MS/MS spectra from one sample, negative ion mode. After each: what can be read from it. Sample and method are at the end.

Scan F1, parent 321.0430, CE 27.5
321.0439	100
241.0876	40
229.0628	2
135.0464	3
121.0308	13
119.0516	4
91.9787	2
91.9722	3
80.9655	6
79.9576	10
Ion C15H13O6S-, likely [M-H]- of C15H14O6S; structure open. Class: Isoflavonoids. (p = 0.97). Elutes at 83 s.
Fragment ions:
321.0439: C15H13O6S- (precursor)
241.0876: C15H13O3- (loss of SO3)
135.0464: C8H7O2-
121.0308: C7H5O2-
119.0516: C8H7O-
80.9655: HO3S-
Ranked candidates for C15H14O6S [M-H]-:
O=S(=O)(O)Oc1ccc(C2COc3cc(O)ccc3C2)cc1 (50%)
O=S(=O)(O)Oc1ccc2c(c1)OCC(c1ccc(O)cc1)C2 (in silico) (3%)
not listed (47%)

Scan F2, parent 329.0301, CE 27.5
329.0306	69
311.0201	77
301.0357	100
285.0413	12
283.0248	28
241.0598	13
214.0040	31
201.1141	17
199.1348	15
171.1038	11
The ion is C16H9O8-. (p = 0.95). Elutes at 92 s.
Fragment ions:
329.0306: C16H9O8- (precursor)
301.0357: C15H9O7- (loss of CO)
285.0413: C15H9O6- (loss of CO2)

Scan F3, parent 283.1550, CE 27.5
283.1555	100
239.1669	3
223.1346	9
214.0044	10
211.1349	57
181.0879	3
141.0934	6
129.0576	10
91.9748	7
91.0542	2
The ion is C15H23O5-. (p = 1.00). Elutes at 95 s.
Fragment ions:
283.1555: C15H23O5- (precursor)
239.1669: C14H23O3- (loss of CO2)
223.1346: C13H19O3- (loss of C2H4O2)
211.1349: C12H19O3- (loss of C3H4O2)
181.0879: C10H13O3-
141.0934: C8H13O2-

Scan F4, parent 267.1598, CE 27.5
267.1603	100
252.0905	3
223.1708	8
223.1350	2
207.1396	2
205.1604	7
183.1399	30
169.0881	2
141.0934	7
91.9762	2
Ion C15H23O4-, likely [M-H]- of C15H24O4; structure open. (p = 0.94). Elutes at 103 s.
Fragment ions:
267.1603: C15H23O4- (precursor)
223.1708: C14H23O2- (loss of CO2)
223.1350: C13H19O3- (loss of C2H4O)
207.1396: C13H19O2- (loss of C2H4O2)
205.1604: C14H21O- (loss of CH2O3)
183.1399: C11H19O2- (loss of C4H4O2)
169.0881: C9H13O3- (loss of C6H10O)
141.0934: C8H13O2-

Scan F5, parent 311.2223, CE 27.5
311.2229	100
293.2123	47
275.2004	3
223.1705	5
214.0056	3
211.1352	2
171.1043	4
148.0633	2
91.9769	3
The ion is C18H31O4-. Class: Fatty Acyls. (p = 1.00). Elutes at 106 s.
Fragment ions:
311.2229: C18H31O4- (precursor)
293.2123: C18H29O3- (loss of H2O)
275.2004: C18H27O2- (loss of 2 H2O)
223.1705: C14H23O2- (loss of C4H8O2)
211.1352: C12H19O3-
171.1043: C9H15O3-

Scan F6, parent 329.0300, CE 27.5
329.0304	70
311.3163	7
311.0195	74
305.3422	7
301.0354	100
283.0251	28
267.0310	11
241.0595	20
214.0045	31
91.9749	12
The ion is C16H9O8-. (p = 0.98). Elutes at 116 s.
Fragment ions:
329.0304: C16H9O8- (precursor)
301.0354: C15H9O7- (loss of CO)

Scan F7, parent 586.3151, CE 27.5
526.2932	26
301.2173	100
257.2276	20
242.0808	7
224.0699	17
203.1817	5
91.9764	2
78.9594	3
lysophosphatidylcholine; LPC 20:5; C28H48NO7P; [M+HCOO]-. Elutes at 131 s.
Fragment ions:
526.2932: C27H45NO7P- (loss of C2H4O2)
301.2173: C20H29O2-
257.2276: C19H29-
242.0808: C7H17NO6P-
224.0699: C7H15NO5P-
203.1817: C15H23-

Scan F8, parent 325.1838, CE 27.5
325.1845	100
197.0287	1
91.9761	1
The ion is C18H29O3S-. (p = 0.99). Elutes at 131 s.
Fragment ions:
325.1845: C18H29O3S- (precursor)
197.0287: C9H9O3S-
Ranked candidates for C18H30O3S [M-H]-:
2-dodecylbenzenesulfonic acid, CCCCCCCCCCCCc1ccccc1S(=O)(=O)O (7%)
4-(2,4,6-trimethylnonyl)benzenesulfonic acid, CCCC(C)CC(C)CC(C)Cc1ccc(S(=O)(=O)O)cc1 (5%)
4-(4,6,8-trimethylnonan-2-yl)benzenesulfonic acid, CC(C)CC(C)CC(C)CC(C)c1ccc(S(=O)(=O)O)cc1 (4%)
4-(4-methylundecan-4-yl)benzenesulfonic acid, CCCCCCCC(C)(CCC)c1ccc(S(=O)(=O)O)cc1 (4%)
Dodecylbenzenesulfonic acid, CCCCCCCCCCCCc1ccc(S(=O)(=O)O)cc1 (4%)
not listed (76%)

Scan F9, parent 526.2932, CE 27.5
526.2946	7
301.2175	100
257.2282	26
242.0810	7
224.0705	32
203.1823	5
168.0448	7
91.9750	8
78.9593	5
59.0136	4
The ion is C27H45NO7P-. Class: Glycerophospholipids. (p = 0.99). Elutes at 134 s.
Fragment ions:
526.2946: C27H45NO7P- (precursor)
301.2175: C20H29O2-
257.2282: C19H29-
242.0810: C7H17NO6P-
203.1823: C15H23-
78.9593: O3P-
59.0136: C2H3O2-

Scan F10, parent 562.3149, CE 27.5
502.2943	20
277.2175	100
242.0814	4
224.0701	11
lysophosphatidylcholine; LPC 18:3; C26H48NO7P; [M+HCOO]-. Elutes at 139 s.
Fragment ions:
502.2943: C25H45NO7P- (loss of C2H4O2)
277.2175: C18H29O2-
224.0701: C7H15NO5P-

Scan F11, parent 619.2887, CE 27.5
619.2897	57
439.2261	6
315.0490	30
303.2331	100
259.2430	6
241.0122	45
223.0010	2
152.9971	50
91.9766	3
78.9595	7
LPI 20:4, C29H49O12P, [M-H]-; lysophosphatidylinositol by its class-specific fragments. Elutes at 142 s.
Fragment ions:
619.2897: C29H48O12P- (precursor)
439.2261: C23H36O6P-
315.0490: C9H16O10P-
303.2331: C20H31O2-
259.2430: C19H31-
241.0122: C6H10O8P-
152.9971: C3H6O5P-
78.9595: O3P-

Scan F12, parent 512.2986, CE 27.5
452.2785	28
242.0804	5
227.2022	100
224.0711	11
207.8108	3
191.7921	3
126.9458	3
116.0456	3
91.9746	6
lysophosphatidylcholine; LPC 14:0; C22H46NO7P; [M+HCOO]-. Elutes at 142 s.
Fragment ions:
452.2785: C21H43NO7P- (loss of C2H4O2)
242.0804: C7H17NO6P-
227.2022: C14H27O2-

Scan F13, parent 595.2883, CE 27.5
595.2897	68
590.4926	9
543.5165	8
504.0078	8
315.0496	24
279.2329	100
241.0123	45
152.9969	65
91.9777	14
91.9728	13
[M-H]- of LPI 18:2, C27H49O12P (rule-based lipid annotation). Elutes at 142 s.
Fragment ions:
595.2897: C27H48O12P- (precursor)
279.2329: C18H31O2-
241.0123: C6H10O8P-
152.9969: C3H6O5P-

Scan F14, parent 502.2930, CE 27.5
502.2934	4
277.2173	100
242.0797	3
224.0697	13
Ion C25H45NO7P-, likely [M-H]- of C25H46NO7P; structure open. Class: Glycerophospholipids. (p = 0.99). Elutes at 142 s.
Fragment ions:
502.2934: C25H45NO7P- (precursor)
277.2173: C18H29O2-
224.0697: C7H15NO5P-
Ranked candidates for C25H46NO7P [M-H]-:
CCC=CCC=CCC=CCCCCCCCC(=O)OCC(O)COP(=O)(O)OCCN(C)C (43%)
not listed (57%)

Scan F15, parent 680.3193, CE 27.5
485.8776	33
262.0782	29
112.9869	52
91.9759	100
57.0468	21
The ion is C32H52NNaO11P-. Another ion of the same compound would help confirm this. (p = 0.97). Elutes at 148 s.
Fragment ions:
112.9869: C2H2NaO4-

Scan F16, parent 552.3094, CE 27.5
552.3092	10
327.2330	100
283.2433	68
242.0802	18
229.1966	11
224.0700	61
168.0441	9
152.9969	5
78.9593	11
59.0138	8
The ion is C29H47NO7P-. Class: Glycerophospholipids. (p = 0.97). Elutes at 151 s.
Fragment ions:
552.3092: C29H47NO7P- (precursor)
283.2433: C21H31-
242.0802: C7H17NO6P-
229.1966: C17H25-
224.0700: C7H15NO5P-
168.0441: C4H11NO4P-
152.9969: C3H6O5P-
78.9593: O3P-
59.0138: C2H3O2-

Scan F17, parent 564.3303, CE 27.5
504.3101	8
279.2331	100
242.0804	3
Ion C27H51NO9P-, likely [M+HCOO]- of C26H50NO7P; structure open. Class: Glycerophospholipids. (p = 1.00). Elutes at 151 s.
Fragment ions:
504.3101: C25H47NO7P- (loss of C2H4O2)
279.2331: C18H31O2-

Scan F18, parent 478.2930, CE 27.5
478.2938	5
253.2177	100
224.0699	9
Ion C23H45NO7P-, likely [M-H]- of C23H46NO7P; structure open. Class: Glycerophospholipids. (p = 0.99). Elutes at 151 s.
Fragment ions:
478.2938: C23H45NO7P- (precursor)
253.2177: C16H29O2-
224.0699: C7H15NO5P-
Ranked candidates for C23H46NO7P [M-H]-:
CCCCCCC=CCCCCCCCC(=O)OCC(O)COP(=O)(O)OCCN(C)C (in silico) (15%)
not listed (85%)

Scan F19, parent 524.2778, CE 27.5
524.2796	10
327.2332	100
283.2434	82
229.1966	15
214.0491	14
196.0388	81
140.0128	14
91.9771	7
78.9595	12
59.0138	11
LPE 22:6, C27H44NO7P, [M-H]-; lysophosphatidylethanolamine by its class-specific fragments. Elutes at 156 s.
Fragment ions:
524.2796: C27H43NO7P- (precursor)
283.2434: C21H31-
229.1966: C17H25-
214.0491: C5H13NO6P-
196.0388: C5H11NO5P-
140.0128: C2H7NO4P-
78.9595: O3P-
59.0138: C2H3O2-

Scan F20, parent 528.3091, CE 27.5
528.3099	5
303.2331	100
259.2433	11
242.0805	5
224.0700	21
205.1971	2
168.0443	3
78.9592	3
The ion is C27H47NO7P-. Class: Glycerophospholipids. (p = 1.00). Elutes at 156 s.
Fragment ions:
528.3099: C27H47NO7P- (precursor)
303.2331: C20H31O2-
259.2433: C19H31-
242.0805: C7H17NO6P-
224.0700: C7H15NO5P-

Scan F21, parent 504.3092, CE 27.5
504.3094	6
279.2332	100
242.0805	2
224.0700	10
The ion is C25H47NO7P-. Class: Glycerophospholipids. (p = 1.00). Elutes at 159 s.
Fragment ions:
504.3094: C25H47NO7P- (precursor)
279.2332: C18H31O2-
224.0700: C7H15NO5P-

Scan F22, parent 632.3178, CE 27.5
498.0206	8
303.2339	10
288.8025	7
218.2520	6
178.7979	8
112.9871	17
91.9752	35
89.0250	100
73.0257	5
The ion is C28H52NNaO11P-. Another ion of the same compound would help confirm this. (p = 0.96). Elutes at 162 s.
Fragment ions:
89.0250: C3H5O3-

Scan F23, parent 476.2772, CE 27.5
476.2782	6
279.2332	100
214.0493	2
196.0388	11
Lipid: LPE 18:2 (C23H44NO7P, [M-H]-). Elutes at 164 s.
Fragment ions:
476.2782: C23H43NO7P- (precursor)
279.2332: C18H31O2-
196.0388: C5H11NO5P-

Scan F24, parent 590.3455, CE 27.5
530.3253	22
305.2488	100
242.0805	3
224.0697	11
[M+HCOO]- of LPC 20:3, C28H52NO7P (rule-based lipid annotation). Elutes at 178 s.
Fragment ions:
530.3253: C27H49NO7P- (loss of C2H4O2)
305.2488: C20H33O2-
224.0697: C7H15NO5P-

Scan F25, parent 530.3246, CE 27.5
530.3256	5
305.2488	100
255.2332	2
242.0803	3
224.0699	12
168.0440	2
The ion is C27H49NO7P-. Class: Glycerophospholipids. (p = 0.96). Elutes at 178 s.
Fragment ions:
530.3256: C27H49NO7P- (precursor)
305.2488: C20H33O2-
224.0699: C7H15NO5P-

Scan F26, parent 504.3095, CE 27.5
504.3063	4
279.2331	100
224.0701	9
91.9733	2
Ion C25H47NO7P-, likely [M-H]- of C25H48NO7P; structure open. Class: Glycerophospholipids. (p = 0.99). Elutes at 181 s.
Fragment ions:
504.3063: C25H47NO7P- (precursor)
279.2331: C18H31O2-
224.0701: C7H15NO5P-
Ranked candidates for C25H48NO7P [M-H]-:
CCCCCC=CCC=CCCCCCCCC(=O)OCC(O)COP(=O)(O)OCCN(C)C (in silico) (13%)
CCCCCC=CCC=CCCCCCCCC(=O)OC(CO)COP(=O)(O)OCCN(C)C (13%)
not listed (74%)

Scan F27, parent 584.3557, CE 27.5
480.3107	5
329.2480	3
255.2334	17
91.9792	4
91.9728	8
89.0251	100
The ion is C27H55NO10P-. Another ion of the same compound would help confirm this. (p = 0.96). Elutes at 181 s.
Fragment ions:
480.3107: C23H47NO7P-
255.2334: C16H31O2-
89.0251: C3H5O3-

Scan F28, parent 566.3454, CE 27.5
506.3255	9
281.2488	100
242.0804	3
Ion C27H53NO9P-, likely [M+HCOO]- of C26H52NO7P; structure open. Class: Glycerophospholipids. (p = 0.98). Elutes at 184 s.
Fragment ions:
506.3255: C25H49NO7P- (loss of C2H4O2)
281.2488: C18H33O2-

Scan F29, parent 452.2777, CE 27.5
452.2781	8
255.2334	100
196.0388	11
[M-H]- of LPE 16:0, C21H44NO7P (rule-based lipid annotation). Elutes at 197 s.
Fragment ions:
452.2781: C21H43NO7P- (precursor)
255.2334: C16H31O2-
196.0388: C5H11NO5P-

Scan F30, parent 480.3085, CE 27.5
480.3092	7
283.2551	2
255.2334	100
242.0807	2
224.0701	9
The ion is C23H47NO7P-. Class: Glycerophospholipids. (p = 1.00). Elutes at 203 s.
Fragment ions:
480.3092: C23H47NO7P- (precursor)
255.2334: C16H31O2-
224.0701: C7H15NO5P-

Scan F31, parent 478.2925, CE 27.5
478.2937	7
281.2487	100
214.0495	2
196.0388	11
Level 3: LPE 18:1 | C23H46NO7P | [M-H]-. Elutes at 203 s.
Fragment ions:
478.2937: C23H45NO7P- (precursor)
281.2487: C18H33O2-
196.0388: C5H11NO5P-

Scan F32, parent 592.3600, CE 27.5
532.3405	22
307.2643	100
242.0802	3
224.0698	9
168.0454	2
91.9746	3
Lipid: LPC 20:2 (C28H54NO7P, [M+HCOO]-). The chain is known only by its carbons and double bonds. Elutes at 209 s.
Fragment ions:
532.3405: C27H51NO7P- (loss of C2H4O2)
307.2643: C20H35O2-
224.0698: C7H15NO5P-

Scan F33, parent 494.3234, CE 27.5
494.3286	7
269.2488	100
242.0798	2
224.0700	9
Ion C24H49NO7P-, likely [M-H]- of C24H50NO7P; structure open. Class: Glycerophospholipids. (p = 0.91). Elutes at 220 s.
Fragment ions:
494.3286: C24H49NO7P- (precursor)
269.2488: C17H33O2-
224.0700: C7H15NO5P-

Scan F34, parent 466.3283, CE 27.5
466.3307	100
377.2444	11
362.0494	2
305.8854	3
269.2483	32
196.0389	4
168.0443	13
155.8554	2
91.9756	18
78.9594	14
Ion C23H49NO6P-, likely [M-H]- of C23H50NO6P; structure open. (p = 0.92). Elutes at 220 s.
Fragment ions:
466.3307: C23H49NO6P- (precursor)
377.2444: C19H38O5P- (loss of C4H11NO)
269.2483: C17H33O2-
196.0389: C5H11NO5P-
168.0443: C4H11NO4P-
78.9594: O3P-

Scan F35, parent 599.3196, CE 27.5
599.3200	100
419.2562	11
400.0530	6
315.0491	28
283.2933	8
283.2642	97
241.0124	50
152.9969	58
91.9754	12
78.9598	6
Lipid: LPI 18:0 (C27H53O12P, [M-H]-). Elutes at 228 s.
Fragment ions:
599.3200: C27H52O12P- (precursor)
419.2562: C21H40O6P-
315.0491: C9H16O10P-
283.2642: C18H35O2-
241.0124: C6H10O8P-
152.9969: C3H6O5P-
78.9598: O3P-

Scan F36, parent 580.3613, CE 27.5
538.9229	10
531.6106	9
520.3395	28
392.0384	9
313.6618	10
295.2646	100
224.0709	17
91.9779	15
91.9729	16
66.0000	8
Fragments are those of a lysophosphatidylcholine. Mass fits LPC 19:1, C27H54NO7P, as [M+HCOO]-. Elutes at 230 s.
Fragment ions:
520.3395: C26H51NO7P- (loss of C2H4O2)
295.2646: C19H35O2-
66.0000: C3NO-

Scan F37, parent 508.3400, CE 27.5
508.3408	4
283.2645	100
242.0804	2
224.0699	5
Ion C25H51NO7P-, likely [M-H]- of C25H52NO7P; structure open. Class: Glycerophospholipids. (p = 0.99). Elutes at 235 s.
Fragment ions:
508.3408: C25H51NO7P- (precursor)
283.2645: C18H35O2-
224.0699: C7H15NO5P-
Ranked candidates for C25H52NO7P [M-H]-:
CCCCCCCCCCCCCCCCCC(=O)OCC(O)COP(=O)(O)OCCN(C)C (47%)
not listed (53%)

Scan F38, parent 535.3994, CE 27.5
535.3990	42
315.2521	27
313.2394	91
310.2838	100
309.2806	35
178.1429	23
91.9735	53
Not annotated. Elutes at 235 s.

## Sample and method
Organism: Mus musculus
Instrument: Thermo Q Exactive Orbitrap
Medium: control diet
Treatment: vehicle
Material: blood plasma
This injection: diet: ctrl; chromatography: Reversed phase; Thermo Acclaim C30 (150 x 2.1mm,3um); sample source: Plasma
Dataset: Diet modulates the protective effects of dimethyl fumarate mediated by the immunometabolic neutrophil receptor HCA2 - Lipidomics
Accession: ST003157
